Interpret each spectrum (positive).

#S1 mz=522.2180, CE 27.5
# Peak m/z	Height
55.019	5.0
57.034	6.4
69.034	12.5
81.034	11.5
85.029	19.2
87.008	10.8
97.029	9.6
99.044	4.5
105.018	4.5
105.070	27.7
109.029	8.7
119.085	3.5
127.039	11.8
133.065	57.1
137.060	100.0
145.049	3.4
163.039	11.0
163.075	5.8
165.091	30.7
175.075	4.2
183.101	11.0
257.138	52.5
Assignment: C22H36NO13+; most likely C22H32O13 as [M+NH4]+. No structure assigned. Estimated probability 0.99.
Candidates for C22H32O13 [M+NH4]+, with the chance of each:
  COc1cc(CCCO)ccc1OC(CO)COC1OC(COC(=O)CC(=O)O)C(O)C(O)C1O (in silico) (0.11)
  something else (0.89)
Peaks:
  55.019 = C3H3O+
  57.034 = C3H5O+
  69.034 = C4H5O+
  81.034 = C5H5O+
  85.029 = C4H5O2+
  87.008 = C3H3O3+
  97.029 = C5H5O2+
  99.044 = C5H7O2+
  105.018 = C3H5O4+
  105.070 = C8H9+
  109.029 = C6H5O2+
  127.039 = C6H7O3+
  133.065 = C9H9O+
  137.060 = C8H9O2+
  163.039 = C9H7O3+
  163.075 = C10H11O2+
  165.091 = C10H13O2+
  175.075 = C11H11O2+
  183.101 = C10H15O3+
  257.138 = C13H21O5+

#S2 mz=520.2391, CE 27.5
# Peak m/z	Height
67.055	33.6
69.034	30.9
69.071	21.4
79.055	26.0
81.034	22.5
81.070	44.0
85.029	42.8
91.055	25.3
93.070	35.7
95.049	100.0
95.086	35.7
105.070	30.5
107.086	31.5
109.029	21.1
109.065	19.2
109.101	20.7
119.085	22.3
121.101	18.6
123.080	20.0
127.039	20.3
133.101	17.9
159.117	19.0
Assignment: C23H38NO12+; most likely C23H34O12 as [M+NH4]+. No structure assigned. Estimated probability 0.94.
Peaks:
  67.055 = C5H7+
  69.034 = C4H5O+
  69.071 = C5H9+
  79.055 = C6H7+
  81.034 = C5H5O+
  81.070 = C6H9+
  85.029 = C4H5O2+
  91.055 = C7H7+
  93.070 = C7H9+
  95.049 = C6H7O+
  95.086 = C7H11+
  105.070 = C8H9+
  107.086 = C8H11+
  109.029 = C6H5O2+
  109.065 = C7H9O+
  109.101 = C8H13+
  119.085 = C9H11+
  121.101 = C9H13+
  123.080 = C8H11O+
  127.039 = C6H7O3+
  133.101 = C10H13+
  159.117 = C12H15+

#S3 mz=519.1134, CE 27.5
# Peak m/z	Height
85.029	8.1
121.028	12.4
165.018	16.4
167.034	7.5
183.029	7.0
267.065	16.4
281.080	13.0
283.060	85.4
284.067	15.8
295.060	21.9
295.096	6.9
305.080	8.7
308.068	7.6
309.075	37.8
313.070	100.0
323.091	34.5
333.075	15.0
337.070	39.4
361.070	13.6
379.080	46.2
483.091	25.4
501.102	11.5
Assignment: Level 3: related to the [M+H-H2O]+ ion of Eriodictyol-7-O-glucoside, O=C1CC(c2ccc(O)c(O)c2)Oc2cc(OC3OC(CO)C(O)C(O)C3O)cc(O)c21, with +C3H2O3 (+86.0004 Da). Ion formula C24H23O13+.
Peaks:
  85.029 = C4H5O2+
  121.028 = C7H5O2+
  165.018 = C8H5O4+
  167.034 = C8H7O4+
  183.029 = C8H7O5+
  267.065 = C16H11O4+
  281.080 = C17H13O4+
  283.060 = C16H11O5+
  284.067 = C16H12O5+•
  295.060 = C17H11O5+
  295.096 = C18H15O4+
  305.080 = C19H13O4+
  313.070 = C17H13O6+
  323.091 = C19H15O5+
  333.075 = C20H13O5+
  337.070 = C19H13O6+
  379.080 = C21H15O7+
  483.091 = C24H19O11+
  501.102 = C24H21O12+

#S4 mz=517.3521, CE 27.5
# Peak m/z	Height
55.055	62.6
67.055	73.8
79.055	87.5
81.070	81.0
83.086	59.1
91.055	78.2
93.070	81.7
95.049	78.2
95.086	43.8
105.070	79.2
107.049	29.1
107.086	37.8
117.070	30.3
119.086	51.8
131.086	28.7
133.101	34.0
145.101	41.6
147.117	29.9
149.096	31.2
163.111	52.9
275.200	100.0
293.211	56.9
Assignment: The ion is C31H49O6+. Estimated probability 0.93.
Peaks:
  55.055 = C4H7+
  67.055 = C5H7+
  79.055 = C6H7+
  81.070 = C6H9+
  83.086 = C6H11+
  91.055 = C7H7+
  93.070 = C7H9+
  95.049 = C6H7O+
  95.086 = C7H11+
  105.070 = C8H9+
  107.049 = C7H7O+
  107.086 = C8H11+
  117.070 = C9H9+
  119.086 = C9H11+
  131.086 = C10H11+
  133.101 = C10H13+
  145.101 = C11H13+
  147.117 = C11H15+
  149.096 = C10H13O+
  163.111 = C11H15O+
  275.200 = C18H27O2+
  293.211 = C18H29O3+

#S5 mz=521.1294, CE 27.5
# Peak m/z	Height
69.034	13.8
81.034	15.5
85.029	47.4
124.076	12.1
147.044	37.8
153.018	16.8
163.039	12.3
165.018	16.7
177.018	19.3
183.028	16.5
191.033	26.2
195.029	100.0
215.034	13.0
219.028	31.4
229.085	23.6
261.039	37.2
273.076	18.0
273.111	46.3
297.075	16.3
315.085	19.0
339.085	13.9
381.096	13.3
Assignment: C24H25O13+; most likely C24H24O13 as [M+H]+. No structure assigned. Estimated probability 0.92.
Peaks:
  69.034 = C4H5O+
  81.034 = C5H5O+
  85.029 = C4H5O2+
  147.044 = C9H7O2+
  153.018 = C7H5O4+
  163.039 = C9H7O3+
  165.018 = C8H5O4+
  177.018 = C9H5O4+
  183.028 = C8H7O5+
  191.033 = C10H7O4+
  195.029 = C9H7O5+
  215.034 = C12H7O4+
  219.028 = C11H7O5+
  229.085 = C14H13O3+
  261.039 = C13H9O6+
  273.076 = C15H13O5+
  273.111 = C16H17O4+
  297.075 = C17H13O5+
  381.096 = C21H17O7+

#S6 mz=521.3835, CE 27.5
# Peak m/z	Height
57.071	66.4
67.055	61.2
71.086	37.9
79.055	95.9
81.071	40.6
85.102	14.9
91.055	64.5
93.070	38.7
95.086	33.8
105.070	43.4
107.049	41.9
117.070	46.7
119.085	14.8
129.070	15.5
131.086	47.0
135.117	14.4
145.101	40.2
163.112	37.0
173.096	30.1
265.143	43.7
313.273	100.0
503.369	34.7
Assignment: The ion is C31H53O6+. Estimated probability 0.91.
Peaks:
  57.071 = C4H9+
  67.055 = C5H7+
  71.086 = C5H11+
  79.055 = C6H7+
  81.071 = C6H9+
  85.102 = C6H13+
  91.055 = C7H7+
  93.070 = C7H9+
  95.086 = C7H11+
  105.070 = C8H9+
  107.049 = C7H7O+
  117.070 = C9H9+
  119.085 = C9H11+
  129.070 = C10H9+
  131.086 = C10H11+
  135.117 = C10H15+
  145.101 = C11H13+
  163.112 = C11H15O+
  173.096 = C12H13O+
  265.143 = C15H21O4+
  313.273 = C19H37O3+

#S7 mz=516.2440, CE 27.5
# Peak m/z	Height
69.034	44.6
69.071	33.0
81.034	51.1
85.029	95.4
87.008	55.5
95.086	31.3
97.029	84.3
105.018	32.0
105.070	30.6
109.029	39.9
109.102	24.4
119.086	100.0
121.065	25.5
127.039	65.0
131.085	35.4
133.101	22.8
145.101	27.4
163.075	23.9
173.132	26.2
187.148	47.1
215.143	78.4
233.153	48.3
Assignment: C24H38NO11+; most likely C24H34O11 as [M+NH4]+. No structure assigned. Estimated probability 0.97.
Peaks:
  69.034 = C4H5O+
  69.071 = C5H9+
  81.034 = C5H5O+
  85.029 = C4H5O2+
  87.008 = C3H3O3+
  95.086 = C7H11+
  97.029 = C5H5O2+
  105.018 = C3H5O4+
  105.070 = C8H9+
  109.029 = C6H5O2+
  109.102 = C8H13+
  119.086 = C9H11+
  121.065 = C8H9O+
  127.039 = C6H7O3+
  131.085 = C10H11+
  133.101 = C10H13+
  145.101 = C11H13+
  163.075 = C10H11O2+
  173.132 = C13H17+
  187.148 = C14H19+
  215.143 = C15H19O+
  233.153 = C15H21O2+

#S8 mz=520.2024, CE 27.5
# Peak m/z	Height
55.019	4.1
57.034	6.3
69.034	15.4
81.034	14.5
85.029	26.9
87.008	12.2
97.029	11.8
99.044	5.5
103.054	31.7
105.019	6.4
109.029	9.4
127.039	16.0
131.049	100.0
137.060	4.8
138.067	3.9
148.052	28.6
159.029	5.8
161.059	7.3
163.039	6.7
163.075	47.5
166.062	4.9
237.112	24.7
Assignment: C22H34NO13+; most likely C22H30O13 as [M+NH4]+. No structure assigned. Estimated probability 0.97.
Candidates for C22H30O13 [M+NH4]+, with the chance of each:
  COc1cc(C=CCO)ccc1OC(CO)COC1OC(COC(=O)CC(=O)O)C(O)C(O)C1O (in silico) (0.15)
  something else (0.85)
Peaks:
  55.019 = C3H3O+
  57.034 = C3H5O+
  69.034 = C4H5O+
  81.034 = C5H5O+
  85.029 = C4H5O2+
  87.008 = C3H3O3+
  97.029 = C5H5O2+
  99.044 = C5H7O2+
  103.054 = C8H7+
  105.019 = C3H5O4+
  109.029 = C6H5O2+
  127.039 = C6H7O3+
  131.049 = C9H7O+
  137.060 = C8H9O2+
  148.052 = C9H8O2+•
  159.029 = C6H7O5+
  161.059 = C10H9O2+
  163.039 = C9H7O3+
  163.075 = C10H11O2+
  237.112 = C13H17O4+

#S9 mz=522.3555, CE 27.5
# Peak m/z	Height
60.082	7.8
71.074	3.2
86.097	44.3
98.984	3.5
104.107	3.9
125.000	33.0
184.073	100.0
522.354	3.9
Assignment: [M+H]+ of LPC 18:1, C26H52NO7P (rule-based lipid annotation). The chain is known only by its carbons and double bonds.
Peaks:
  60.082 = C3H10N+
  86.097 = C5H12N+
  125.000 = C2H6O4P+
  184.073 = C5H15NO4P+
  522.354 = precursor

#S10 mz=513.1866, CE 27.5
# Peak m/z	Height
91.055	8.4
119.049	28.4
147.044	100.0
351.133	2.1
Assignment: The ion is C26H29N2O9+. Estimated probability 0.93.
Peaks:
  91.055 = C7H7+
  119.049 = C8H7O+
  147.044 = C9H7O2+

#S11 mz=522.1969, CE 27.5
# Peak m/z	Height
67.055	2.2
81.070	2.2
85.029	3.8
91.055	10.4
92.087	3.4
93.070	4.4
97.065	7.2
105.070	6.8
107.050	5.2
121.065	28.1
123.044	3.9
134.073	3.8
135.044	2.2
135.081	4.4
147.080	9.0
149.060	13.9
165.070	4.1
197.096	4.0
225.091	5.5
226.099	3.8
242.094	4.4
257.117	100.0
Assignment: Tentative composition C25H32NO11+. Estimated probability 0.89.
Peaks:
  91.055 = C7H7+
  93.070 = C7H9+
  97.065 = C6H9O+
  105.070 = C8H9+
  107.050 = C7H7O+
  121.065 = C8H9O+
  135.081 = C9H11O+
  147.080 = C10H11O+
  149.060 = C9H9O2+
  165.070 = C13H9+
  197.096 = C14H13O+
  225.091 = C15H13O2+
  257.117 = C16H17O3+

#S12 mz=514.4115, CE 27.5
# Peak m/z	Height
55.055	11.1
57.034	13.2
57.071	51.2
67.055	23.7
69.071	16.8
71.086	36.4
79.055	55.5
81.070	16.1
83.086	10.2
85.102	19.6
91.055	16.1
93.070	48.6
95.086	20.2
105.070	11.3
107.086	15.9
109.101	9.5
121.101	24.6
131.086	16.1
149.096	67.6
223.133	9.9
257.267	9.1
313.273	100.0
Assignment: C29H56NO6+; most likely C29H52O6 as [M+NH4]+. No structure assigned. Estimated probability 0.99.
Peaks:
  55.055 = C4H7+
  57.034 = C3H5O+
  57.071 = C4H9+
  67.055 = C5H7+
  69.071 = C5H9+
  71.086 = C5H11+
  79.055 = C6H7+
  81.070 = C6H9+
  83.086 = C6H11+
  85.102 = C6H13+
  91.055 = C7H7+
  93.070 = C7H9+
  95.086 = C7H11+
  105.070 = C8H9+
  107.086 = C8H11+
  109.101 = C8H13+
  121.101 = C9H13+
  131.086 = C10H11+
  149.096 = C10H13O+
  223.133 = C13H19O3+
  313.273 = C19H37O3+

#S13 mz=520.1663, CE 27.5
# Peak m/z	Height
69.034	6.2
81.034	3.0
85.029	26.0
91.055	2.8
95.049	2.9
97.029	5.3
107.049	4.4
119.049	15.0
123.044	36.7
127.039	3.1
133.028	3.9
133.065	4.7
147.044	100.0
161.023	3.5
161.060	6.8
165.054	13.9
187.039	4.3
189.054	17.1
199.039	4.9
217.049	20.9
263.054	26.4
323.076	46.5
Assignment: Formula C21H26O14 ([M+NH4]+), rings plus double bonds: 9. No structure assigned.
Peaks:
  69.034 = C4H5O+
  85.029 = C4H5O2+
  97.029 = C5H5O2+
  107.049 = C7H7O+
  119.049 = C8H7O+
  123.044 = C7H7O2+
  133.065 = C9H9O+
  147.044 = C9H7O2+
  161.060 = C10H9O2+
  165.054 = C9H9O3+
  187.039 = C11H7O3+
  189.054 = C11H9O3+
  199.039 = C12H7O3+
  217.049 = C12H9O4+
  263.054 = C13H11O6+
  323.076 = C15H15O8+

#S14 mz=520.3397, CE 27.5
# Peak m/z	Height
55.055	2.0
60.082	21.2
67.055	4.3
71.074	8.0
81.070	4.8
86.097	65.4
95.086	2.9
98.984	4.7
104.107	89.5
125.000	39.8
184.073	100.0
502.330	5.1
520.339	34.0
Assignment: lysophosphatidylcholine; LPC 18:2; C26H50NO7P; [M+H]+.
Peaks:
  60.082 = C3H10N+
  67.055 = C5H7+
  81.070 = C6H9+
  86.097 = C5H12N+
  98.984 = H4O4P+
  104.107 = C5H14NO+
  125.000 = C2H6O4P+
  184.073 = C5H15NO4P+
  502.330 = C26H49NO6P+
  520.339 = precursor

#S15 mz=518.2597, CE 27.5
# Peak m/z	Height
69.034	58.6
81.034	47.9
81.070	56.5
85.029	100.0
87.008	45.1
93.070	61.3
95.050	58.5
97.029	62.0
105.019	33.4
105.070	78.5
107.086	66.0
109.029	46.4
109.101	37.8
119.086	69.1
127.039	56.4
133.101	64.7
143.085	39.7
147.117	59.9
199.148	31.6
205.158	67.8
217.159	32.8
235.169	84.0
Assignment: C24H40NO11+; most likely C24H36O11 as [M+NH4]+. No structure assigned. Estimated probability 0.99.
Peaks:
  69.034 = C4H5O+
  81.034 = C5H5O+
  81.070 = C6H9+
  85.029 = C4H5O2+
  87.008 = C3H3O3+
  93.070 = C7H9+
  95.050 = C6H7O+
  97.029 = C5H5O2+
  105.019 = C3H5O4+
  105.070 = C8H9+
  107.086 = C8H11+
  109.029 = C6H5O2+
  109.101 = C8H13+
  119.086 = C9H11+
  127.039 = C6H7O3+
  133.101 = C10H13+
  143.085 = C11H11+
  147.117 = C11H15+
  199.148 = C15H19+
  205.158 = C14H21O+
  217.159 = C15H21O+
  235.169 = C15H23O2+

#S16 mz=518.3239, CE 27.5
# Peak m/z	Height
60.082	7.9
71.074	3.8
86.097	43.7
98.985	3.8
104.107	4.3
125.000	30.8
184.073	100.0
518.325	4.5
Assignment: Lipid: LPC 18:3 (C26H48NO7P, [M+H]+).
Peaks:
  60.082 = C3H10N+
  86.097 = C5H12N+
  104.107 = C5H14NO+
  125.000 = C2H6O4P+
  184.073 = C5H15NO4P+
  518.325 = precursor

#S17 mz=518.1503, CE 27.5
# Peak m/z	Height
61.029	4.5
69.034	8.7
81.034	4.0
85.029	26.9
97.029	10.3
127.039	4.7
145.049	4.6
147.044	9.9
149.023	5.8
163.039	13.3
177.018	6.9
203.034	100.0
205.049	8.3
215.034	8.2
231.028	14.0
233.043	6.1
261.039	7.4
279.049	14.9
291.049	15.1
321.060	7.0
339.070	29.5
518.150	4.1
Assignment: C21H28NO14+; most likely C21H24O14 as [M+NH4]+. No structure assigned. Estimated probability 0.96.
Peaks:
  61.029 = C2H5O2+
  69.034 = C4H5O+
  81.034 = C5H5O+
  85.029 = C4H5O2+
  97.029 = C5H5O2+
  127.039 = C6H7O3+
  145.049 = C6H9O4+
  147.044 = C9H7O2+
  149.023 = C8H5O3+
  163.039 = C9H7O3+
  177.018 = C9H5O4+
  203.034 = C11H7O4+
  205.049 = C11H9O4+
  215.034 = C12H7O4+
  231.028 = C12H7O5+
  261.039 = C13H9O6+
  291.049 = C14H11O7+
  339.070 = C15H15O9+
  518.150 = precursor

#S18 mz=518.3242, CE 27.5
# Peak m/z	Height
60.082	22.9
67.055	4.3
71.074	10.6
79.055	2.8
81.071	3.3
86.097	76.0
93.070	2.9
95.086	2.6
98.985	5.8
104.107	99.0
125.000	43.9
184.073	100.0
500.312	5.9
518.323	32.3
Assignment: Lipid: LPC 18:3 (C26H48NO7P, [M+H]+).
Peaks:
  60.082 = C3H10N+
  67.055 = C5H7+
  86.097 = C5H12N+
  98.985 = H4O4P+
  104.107 = C5H14NO+
  125.000 = C2H6O4P+
  184.073 = C5H15NO4P+
  500.312 = C26H47NO6P+
  518.323 = precursor

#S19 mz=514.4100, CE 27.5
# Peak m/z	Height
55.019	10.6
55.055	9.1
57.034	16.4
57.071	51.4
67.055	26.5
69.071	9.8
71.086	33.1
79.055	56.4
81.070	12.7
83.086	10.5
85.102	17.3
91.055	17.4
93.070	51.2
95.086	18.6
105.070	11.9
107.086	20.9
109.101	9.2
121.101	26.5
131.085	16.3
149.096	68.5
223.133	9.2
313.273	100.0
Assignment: C29H56NO6+; most likely C29H52O6 as [M+NH4]+. No structure assigned. Estimated probability 0.99.
Peaks:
  55.019 = C3H3O+
  55.055 = C4H7+
  57.034 = C3H5O+
  57.071 = C4H9+
  67.055 = C5H7+
  69.071 = C5H9+
  71.086 = C5H11+
  79.055 = C6H7+
  81.070 = C6H9+
  83.086 = C6H11+
  85.102 = C6H13+
  91.055 = C7H7+
  93.070 = C7H9+
  95.086 = C7H11+
  105.070 = C8H9+
  107.086 = C8H11+
  109.101 = C8H13+
  121.101 = C9H13+
  131.085 = C10H11+
  149.096 = C10H13O+
  223.133 = C13H19O3+
  313.273 = C19H37O3+

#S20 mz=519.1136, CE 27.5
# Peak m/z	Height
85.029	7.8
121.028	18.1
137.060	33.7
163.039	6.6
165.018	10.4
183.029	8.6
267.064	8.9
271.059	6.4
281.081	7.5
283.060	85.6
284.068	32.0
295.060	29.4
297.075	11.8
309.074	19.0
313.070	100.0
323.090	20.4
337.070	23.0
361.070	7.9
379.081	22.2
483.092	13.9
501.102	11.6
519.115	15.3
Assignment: Level 3: related to the [M+H-H2O]+ ion of Eriodictyol-7-O-glucoside, O=C1CC(c2ccc(O)c(O)c2)Oc2cc(OC3OC(CO)C(O)C(O)C3O)cc(O)c21, with +C3H2O3 (+86.0004 Da). That gives C24H23O13+. Treat the relationship as a lead only.
Peaks:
  85.029 = C4H5O2+
  121.028 = C7H5O2+
  163.039 = C9H7O3+
  165.018 = C8H5O4+
  183.029 = C8H7O5+
  267.064 = C16H11O4+
  281.081 = C17H13O4+
  283.060 = C16H11O5+
  284.068 = C16H12O5+•
  295.060 = C17H11O5+
  297.075 = C17H13O5+
  313.070 = C17H13O6+
  337.070 = C19H13O6+
  379.081 = C21H15O7+
  483.092 = C24H19O11+
  501.102 = C24H21O12+
  519.115 = precursor

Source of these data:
Study organism: Alsophila spinulosa
Acquired on: Q Exactive
Title: Reference metabolome of Alsophila spinulosa, several tissues, redundant spectra removed
